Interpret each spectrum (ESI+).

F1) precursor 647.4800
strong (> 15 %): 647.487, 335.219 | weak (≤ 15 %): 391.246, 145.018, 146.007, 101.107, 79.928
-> Not annotated. Observed at 1239 s.

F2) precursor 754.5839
strong (> 15 %): 276.269 [C19H34N+], 280.264 [C18H34NO+], 538.499, 556.510 [C37H66NO2+ (loss of C6H14O7)], 259.242 [C19H31+] | weak (≤ 15 %): 510.504 [C36H64N+], 95.086 [C7H11+], 81.070 [C6H9+], 376.321 [C24H42NO2+], 574.520 [C37H68NO3+ (loss of C6H12O6)], 294.279 [C19H36NO+], 105.070 [C8H9+], 133.101 [C10H13+], 97.101 [C7H13+], 526.499 [C36H64NO+], 83.086 [C6H11+], 119.086 [C9H11+], 79.055 [C6H7+], 109.101 [C8H13+], 147.117 [C11H15+], 394.332 [C24H44NO3+], 558.525 [C37H68NO2+ (loss of C6H12O7)]
-> Ion C43H80NO9+, likely [M+H]+ of C43H79NO9; structure open. Observed at 1249 s.

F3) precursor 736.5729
strong (> 15 %): 276.269 [C19H34N+], 280.264 [C18H34NO+], 538.500 [C37H64NO+ (loss of C6H14O7)], 556.509 [C37H66NO2+ (loss of C6H12O6)] | weak (≤ 15 %): 259.243 [C19H31+], 81.070 [C6H9+], 510.505 [C36H64N+], 95.086 [C7H11+], 294.279 [C19H36NO+], 376.322 [C24H42NO2+], 526.496, 109.102 [C8H13+], 105.070 [C8H9+], 147.117 [C11H15+], 133.102 [C10H13+], 119.086 [C9H11+], 108.081 [C7H10N+], 558.524 [C37H68NO2+ (loss of C6H10O6)], 93.070 [C7H9+], 79.054 [C6H7+], 83.086 [C6H11+], 107.086 [C8H11+]
-> Ion C43H78NO8+, likely [M+H]+ of C43H77NO8; structure open. Observed at 1252 s.

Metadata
Organism or sample type: Fusarium culmorum
Mass spectrometer: Q-Exactive
Preparation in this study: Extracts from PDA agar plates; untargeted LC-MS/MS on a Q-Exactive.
Medium: PDA agar
Treatment: monoculture
Dataset: Fusarium - Serratia Interaction
